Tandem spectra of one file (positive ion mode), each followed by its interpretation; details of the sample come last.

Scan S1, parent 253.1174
84.081[2441] C5H10N+
86.097[2399] C5H12N+
120.081[8267] C8H10N+
136.074[1520] C8H10NO+
158.092[1092]
166.086[9893] C9H12NO2+
167.085[1242]
207.109[1713]
234.121[2935]
253.117[10000] C12H17N2O4+ (precursor)
Assignment: Likely formula C12H16N2O4 ([M+H]+, ion C12H17N2O4+). Likely class: Carboxylic acids and derivatives. Elutes at 109 s.
Ranked candidates for C12H16N2O4 [M+H]+: 0.18 Ser-phe, NC(CO)C(=O)NC(Cc1ccccc1)C(=O)O | 0.82 not listed

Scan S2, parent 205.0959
118.066[599] C8H8N+
143.072[282]
144.080[563] C10H10N+
146.059[2158] C9H8NO+
147.062[262]
159.091[676] C10H11N2+
170.060[262] C11H8NO+
188.069[10000] C11H10NO2+
189.071[919]
205.096[2681] C11H13N2O2+ (precursor)
Assignment: Level 2: Tryptophan | C11H12N2O2 | [M+H]+ | NC(Cc1c[nH]c2ccccc12)C(=O)O Ambiguous: O=C(O)CNCc1c[nH]c2ccccc12 fits too. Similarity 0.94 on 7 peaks. Elutes at 111 s.

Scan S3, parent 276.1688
84.082[1257] C5H10N+
116.069[1520] C5H10NO2+
120.081[1748] C8H10N+
129.102[760] C6H13N2O+
136.076[1534] C8H10NO+
175.085[1272] C10H11N2O+
231.149[845] C14H19N2O+
259.145[5415] C15H19N2O2+
260.145[1455]
276.170[10000] C15H22N3O2+ (precursor)
Assignment: The ion is C15H22N3O2+. Elutes at 111 s.
Ranked candidates for C15H21N3O2 [M+H]+: 0.41 3-(4-aminobutyl)-6-benzylpiperazine-2,5-dione, NCCCCC1NC(=O)C(Cc2ccccc2)NC1=O | 0.59 not listed

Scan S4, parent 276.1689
84.082[493] C5H10N+
116.070[1379] C5H10NO2+
120.080[1150] C8H10N+
129.101[373] C6H13N2O+
136.077[929]
175.086[1481] C10H11N2O+
231.149[854] C14H19N2O+
259.143[4858] C15H19N2O2+
260.145[721]
276.169[10000] C15H22N3O2+ (precursor)
Assignment: The ion is C15H22N3O2+. Elutes at 112 s.
Ranked candidates for C15H21N3O2 [M+H]+: 0.21 3-(4-aminobutyl)-6-benzylpiperazine-2,5-dione, NCCCCC1NC(=O)C(Cc2ccccc2)NC1=O | 0.06 CC(C)C1(C)N=C(C(N)Cc2ccc(O)cc2)NC1=O | 0.73 not listed

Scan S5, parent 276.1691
84.081[473] C5H10N+
116.071[890] C5H10NO2+
120.081[958] C8H10N+
136.075[907] C8H10NO+
175.085[1385] C10H11N2O+
186.127[552] C13H16N+
231.148[822] C14H19N2O+
259.143[4817] C15H19N2O2+
260.145[1148]
276.169[10000] C15H22N3O2+ (precursor)
Assignment: The ion is C15H22N3O2+. Elutes at 113 s.
Ranked candidates for C15H21N3O2 [M+H]+: 0.41 3-(4-aminobutyl)-6-benzylpiperazine-2,5-dione, NCCCCC1NC(=O)C(Cc2ccccc2)NC1=O | 0.59 not listed

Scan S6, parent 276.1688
84.082[541]
116.070[1175] C5H10NO2+
120.080[931] C8H10N+
136.074[1281] C8H10NO+
175.086[1779] C10H11N2O+
186.127[656] C13H16N+
231.147[748] C14H19N2O+
259.142[3464] C15H19N2O2+
260.146[541]
276.169[10000] C15H22N3O2+ (precursor)
Assignment: The ion is C15H22N3O2+. Elutes at 114 s.
Ranked candidates for C15H21N3O2 [M+H]+: 0.22 3-(4-aminobutyl)-6-benzylpiperazine-2,5-dione, NCCCCC1NC(=O)C(Cc2ccccc2)NC1=O | 0.06 CC(C)C1(C)N=C(C(N)Cc2ccc(O)cc2)NC1=O | 0.72 not listed

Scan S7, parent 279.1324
104.052[249]
116.070[5337] C5H10NO2+
117.073[316]
119.048[426] C8H7O+
120.079[498] C8H10N+
136.074[5176] C8H10NO+
137.077[682]
262.104[529] C14H16NO4+
277.172[648]
279.132[10000] C14H19N2O4+ (precursor)
Assignment: Level 3: C14H18N2O4 | [M+H]+ | tyrosyl-proline or isomer | NC(Cc1ccc(O)cc1)C(=O)N1CCCC1C(=O)O. Elutes at 115 s.

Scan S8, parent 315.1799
84.081[2639] C5H10N+
86.097[2957] C5H12N+
116.071[7378] C5H10NO2+
129.106[1976]
130.064[6304] C9H8N+
169.097[1659] C8H13N2O2+
173.128[7510] C8H17N2O2+
201.124[2805]
298.153[6182] C17H20N3O2+
315.178[10000] C17H23N4O2+ (precursor)
Assignment: Best ion formula, uncertain: C17H23N4O2+. Elutes at 115 s.

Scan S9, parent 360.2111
86.097[10000] C5H12N+
133.060[2468] C4H9N2O3+
148.061[2827]
185.163[5386] C10H21N2O+
213.158[6978] C11H21N2O2+
214.163[1787]
227.171[1813]
358.172[1735]
358.202[2057]
360.210[5347] C16H30N3O6+ (precursor)
Assignment: Likely formula C16H29N3O6 ([M+H]+, ion C16H30N3O6+). Elutes at 119 s.
Ranked candidates for C16H29N3O6 [M+H]+: 0.06 Leu-Val-Glu, CC(C)CC(N)C(=O)NC(C(=O)NC(CCC(=O)O)C(=O)O)C(C)C | 0.04 Val-Leu-Glu, CC(C)CC(NC(=O)C(N)C(C)C)C(=O)NC(CCC(=O)O)C(=O)O | 0.04 Ile-Val-Glu, CCC(C)C(N)C(=O)NC(C(=O)NC(CCC(=O)O)C(=O)O)C(C)C | 0.86 not listed

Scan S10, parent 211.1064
120.081[564] C8H10N+
122.027[679]
122.097[2079] C8H12N+
123.099[457]
148.072[476]
152.035[1390]
167.118[1169] C9H15N2O+
193.094[462] C10H13N2O2+
194.080[721] C10H12NO3+
211.106[10000] C10H15N2O3+ (precursor)
Assignment: The ion is C10H15N2O3+. Elutes at 125 s.
Ranked candidates for C10H14N2O3 [M+H]+: 0.17 NCCCCn1c(C=O)ccc1C(=O)O (in silico) | 0.83 not listed

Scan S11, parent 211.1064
86.097[212] C5H12N+
120.081[687] C8H10N+
122.024[543] C6H4NO2+
122.096[1321] C8H12N+
139.123[820] C8H15N2+
150.090[664] C9H12NO+
152.034[999] C7H6NO3+
167.116[1071] C9H15N2O+
194.080[589] C10H12NO3+
211.106[10000] C10H15N2O3+ (precursor)
Assignment: Likely formula C10H14N2O3 ([M+H]+, ion C10H15N2O3+). Elutes at 127 s.
Ranked candidates for C10H14N2O3 [M+H]+: 0.17 NCCCCn1c(C=O)ccc1C(=O)O (in silico) | 0.83 not listed

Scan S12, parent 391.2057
120.080[1542] C8H10N+
129.101[2043] C6H13N2O+
229.151[1713] C11H21N2O3+
230.137[5913] C11H20NO4+
307.163[3596] C16H23N2O4+
355.184[6587] C17H27N2O6+
373.191[3083]
389.205[1523]
389.235[1523]
391.204[10000] C17H31N2O8+ (precursor)
Assignment: Likely formula C17H30N2O8 ([M+H]+, ion C17H31N2O8+). Elutes at 130 s.

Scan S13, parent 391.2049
86.097[1707] C5H12N+
212.125[1523]
229.155[1385] C11H21N2O3+
230.139[7690] C11H20NO4+
307.161[1780]
355.183[3550] C17H27N2O6+
373.197[3459] C17H29N2O7+
389.204[1542]
389.239[2036]
391.206[10000] C17H31N2O8+ (precursor)
Assignment: Likely formula C17H30N2O8 ([M+H]+, ion C17H31N2O8+). Elutes at 132 s.

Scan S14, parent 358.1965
86.097[10000] C5H12N+
116.070[5923] C5H10NO2+
199.179[3442] C11H23N2O+
200.126[9175] C10H18NO3+
227.173[4976] C12H23N2O2+
243.132[4756] C11H19N2O4+
307.164[3540]
325.171[3723]
343.185[5522]
358.192[4707] C16H28N3O6+ (precursor)
Assignment: Likely formula C16H27N3O6 ([M+H]+, ion C16H28N3O6+). Elutes at 133 s.

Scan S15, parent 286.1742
84.081[2137] C5H10N+
86.099[2805]
116.070[10000] C5H10NO2+
117.075[2100]
136.076[1660] C8H10NO+
143.117[7080] C7H15N2O+
144.100[3091]
155.080[1488] C7H11N2O2+
171.110[2520]
286.177[3701] C13H24N3O4+ (precursor)
Assignment: Likely formula C13H23N3O4 ([M+H]+, ion C13H24N3O4+). Elutes at 138 s.
Ranked candidates for C13H23N3O4 [M+H]+: 0.14 CC(C)CC(N)C(=O)NCC(=O)N1CCCC1C(=O)O | 0.12 Gly-Leu-Pro, CC(C)CC(NC(=O)CN)C(=O)N1CCCC1C(=O)O | 0.11 Ile-Gly-Pro, CCC(C)C(N)C(=O)NCC(=O)N1CCCC1C(=O)O | 0.09 Ala-Val-Pro, CC(N)C(=O)NC(C(=O)N1CCCC1C(=O)O)C(C)C | 0.07 Gly-Ile-Pro, CCC(C)C(NC(=O)CN)C(=O)N1CCCC1C(=O)O | 0.47 not listed

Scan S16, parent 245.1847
86.097[10000] C5H12N+
87.101[414]
132.102[780] C6H14NO2+
162.055[210]
199.180[629] C11H23N2O+
236.042[505]
245.185[9678] C12H25N2O3+ (precursor)
Assignment: [M+H]+, C12H24N2O3, CC(C)CC(N)C(=O)NC(CC(C)C)C(=O)O, Leucylleucine [level 2] The isomer H-Leu-Ile-OH (CCC(C)C(NC(=O)C(N)CC(C)C)C(=O)O) fits about as well. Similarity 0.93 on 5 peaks. Elutes at 140 s.

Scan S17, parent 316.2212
86.096[9985] C5H12N+
116.070[6753] C5H10NO2+
171.147[6348] C9H19N2O+
173.128[3867] C8H17N2O2+
199.144[9868] C10H19N2O2+
199.179[4241] C11H23N2O+
201.121[4160] C9H17N2O3+
227.175[10000] C12H23N2O2+
277.127[6851]
316.221[9526] C15H30N3O4+ (precursor)
Assignment: Likely formula C15H29N3O4 ([M+H]+, ion C15H30N3O4+). Elutes at 141 s.

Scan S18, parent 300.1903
86.097[5195] C5H12N+
116.071[10000] C5H10NO2+
129.102[1343] C6H13N2O+
157.132[3835] C8H17N2O+
175.121[1123] C11H15N2+
185.127[1699] C9H17N2O2+
189.125[1141]
199.179[1826] C11H23N2O+
227.174[2283] C12H23N2O2+
300.190[2219] C14H26N3O4+ (precursor)
Assignment: Likely formula C14H25N3O4 ([M+H]+, ion C14H26N3O4+). Elutes at 141 s.

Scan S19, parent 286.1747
84.082[876]
86.098[2051]
116.071[10000] C5H10NO2+
129.102[2395] C6H13N2O+
134.096[2283] C9H12N+
143.118[5879] C7H15N2O+
147.113[1016] C6H15N2O2+
171.111[3467] C8H15N2O2+
197.126[2079] C10H17N2O2+
225.089[820]
Assignment: Likely formula C13H23N3O4 ([M+H]+, ion C13H24N3O4+). Elutes at 141 s.
Ranked candidates for C13H23N3O4 [M+H]+: 0.15 Gly-Leu-Pro, CC(C)CC(NC(=O)CN)C(=O)N1CCCC1C(=O)O | 0.09 CC(C)CC(N)C(=O)NCC(=O)N1CCCC1C(=O)O | 0.09 Ala-Val-Pro, CC(N)C(=O)NC(C(=O)N1CCCC1C(=O)O)C(C)C | 0.08 Gly-Ile-Pro, CCC(C)C(NC(=O)CN)C(=O)N1CCCC1C(=O)O | 0.04 Val-Ala-Pro, CC(NC(=O)C(N)C(C)C)C(=O)N1CCCC1C(=O)O | 0.55 not listed

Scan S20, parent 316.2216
86.097[7051] C5H12N+
116.070[8735] C5H10NO2+
171.149[6030] C9H19N2O+
173.128[5039] C8H17N2O2+
199.144[10000] C10H19N2O2+
199.179[4751] C11H23N2O+
201.123[5874] C9H17N2O3+
227.172[9780] C12H23N2O2+
277.128[2820]
316.220[7988] C15H30N3O4+ (precursor)
Assignment: Likely formula C15H29N3O4 ([M+H]+, ion C15H30N3O4+). Elutes at 142 s.

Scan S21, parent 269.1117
84.082[2072] C5H10N+
86.097[3040] C5H12N+
134.096[7861] C9H12N+
161.106[1919] C10H13N2+
178.085[7690] C10H12NO2+
197.122[1698]
205.096[6875] C11H13N2O2+
206.099[2020]
223.107[3208] C11H15N2O3+
269.114[10000] C12H17N2O5+ (precursor)
Assignment: Likely formula C12H16N2O5 ([M+H]+, ion C12H17N2O5+). Likely class: Carboxylic acids and derivatives. Elutes at 142 s.
Ranked candidates for C12H16N2O5 [M+H]+: 0.18 NC(CCCCn1c(C=O)ccc1C(=O)O)C(=O)O (in silico) | 0.82 not listed

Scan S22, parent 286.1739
84.081[982] C5H10N+
86.096[4006] C5H12N+
116.070[10000] C5H10NO2+
117.072[1036]
129.103[1957] C6H13N2O+
134.095[1384] C9H12N+
143.117[6514] C7H15N2O+
171.112[2607] C8H15N2O2+
276.129[2010]
286.174[2900] C13H24N3O4+ (precursor)
Assignment: Likely formula C13H23N3O4 ([M+H]+, ion C13H24N3O4+). Elutes at 142 s.
Ranked candidates for C13H23N3O4 [M+H]+: 0.50 Gly-Ile-Pro, CCC(C)C(NC(=O)CN)C(=O)N1CCCC1C(=O)O | 0.07 Gly-Leu-Pro, CC(C)CC(NC(=O)CN)C(=O)N1CCCC1C(=O)O | 0.43 not listed

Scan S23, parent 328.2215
86.097[3572] C5H12N+
116.070[10000] C5H10NO2+
120.081[3013] C8H10N+
136.076[1544] C8H10NO+
185.163[4258] C10H21N2O+
187.143[981] C9H19N2O2+
211.143[934] C11H19N2O2+
213.158[5513] C11H21N2O2+
326.171[1001]
326.209[1150]
Assignment: Likely formula C16H29N3O4 ([M+H]+, ion C16H30N3O4+). Elutes at 143 s.
Ranked candidates for C16H29N3O4 [M+H]+: 0.04 Val-Leu-Pro, CC(C)CC(NC(=O)C(N)C(C)C)C(=O)N1CCCC1C(=O)O | 0.04 Leu-Val-Pro, CC(C)CC(N)C(=O)NC(C(=O)N1CCCC1C(=O)O)C(C)C | 0.03 Val-Ile-Pro, CCC(C)C(NC(=O)C(N)C(C)C)C(=O)N1CCCC1C(=O)O | 0.03 Ile-Val-Pro, CCC(C)C(N)C(=O)NC(C(=O)N1CCCC1C(=O)O)C(C)C | 0.86 not listed

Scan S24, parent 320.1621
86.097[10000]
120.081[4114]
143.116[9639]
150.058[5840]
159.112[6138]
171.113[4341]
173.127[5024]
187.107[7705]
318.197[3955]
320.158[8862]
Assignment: Unknown. Elutes at 145 s.

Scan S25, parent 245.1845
86.097[9053] C5H12N+
87.100[344]
132.102[576] C6H14NO2+
199.179[765] C11H23N2O+
245.184[10000] C12H25N2O3+ (precursor)
Assignment: Neutral formula C12H24N2O3 ([M+H]+); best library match Leucylleucine, SMILES CC(C)CC(N)C(=O)NC(CC(C)C)C(=O)O. The isomer H-Leu-Ile-OH (CCC(C)C(NC(=O)C(N)CC(C)C)C(=O)O) fits about as well. Elutes at 147 s.

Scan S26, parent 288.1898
86.097[4229] C5H12N+
116.067[986]
129.102[10000] C6H13N2O+
132.102[2812] C6H14NO2+
143.119[2786]
144.120[1138]
157.096[9238] C7H13N2O2+
158.102[1084]
171.112[3218] C8H15N2O2+
288.185[2275]
Assignment: Likely formula C13H25N3O4 ([M+H]+, ion C13H26N3O4+). Elutes at 148 s.
Ranked candidates for C13H25N3O4 [M+H]+: 0.16 Gly-Val-Leu, CC(C)CC(NC(=O)C(NC(=O)CN)C(C)C)C(=O)O | 0.11 Gly-Leu-Val, CC(C)CC(NC(=O)CN)C(=O)NC(C(=O)O)C(C)C | 0.09 Gly-Val-Ile, CCC(C)C(NC(=O)C(NC(=O)CN)C(C)C)C(=O)O | 0.07 Gly-Ile-Val, CCC(C)C(NC(=O)CN)C(=O)NC(C(=O)O)C(C)C | 0.57 not listed

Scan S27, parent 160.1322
86.097[10000] C5H12N+
87.103[271]
101.042[214]
125.956[293]
129.093[203]
142.085[474]
160.132[8975] C8H18NO2+ (precursor)
Assignment: The ion is C8H18NO2+. Elutes at 148 s.

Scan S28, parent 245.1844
86.097[10000] C5H12N+
87.100[411]
132.102[524] C6H14NO2+
199.178[326]
245.184[8652] C12H25N2O3+ (precursor)
Assignment: The ion is C12H25N2O3+. Elutes at 149 s.

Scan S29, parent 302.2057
86.098[5303]
116.072[1381]
143.117[9189] C7H15N2O+
144.104[1588]
157.132[3679] C8H17N2O+
171.111[10000] C8H15N2O2+
185.129[5039] C9H17N2O2+
186.132[1709]
231.168[1326] C11H23N2O3+
302.206[4097] C14H28N3O4+ (precursor)
Assignment: Likely formula C14H27N3O4 ([M+H]+, ion C14H28N3O4+). Elutes at 149 s.
Ranked candidates for C14H27N3O4 [M+H]+: 0.17 Ala-Leu-Val, CC(C)CC(NC(=O)C(C)N)C(=O)NC(C(=O)O)C(C)C | 0.09 Ala-Ile-Val, CCC(C)C(NC(=O)C(C)N)C(=O)NC(C(=O)O)C(C)C | 0.03 Ala-Val-Leu, CC(C)CC(NC(=O)C(NC(=O)C(C)N)C(C)C)C(=O)O | 0.71 not listed

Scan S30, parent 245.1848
86.097[10000] C5H12N+
87.101[402]
132.103[436]
199.179[453] C11H23N2O+
245.184[9932] C12H25N2O3+ (precursor)
Assignment: The ion is C12H25N2O3+. Elutes at 150 s.

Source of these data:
Organism: Mus musculus
Mass spectrometer: maXis
Preparation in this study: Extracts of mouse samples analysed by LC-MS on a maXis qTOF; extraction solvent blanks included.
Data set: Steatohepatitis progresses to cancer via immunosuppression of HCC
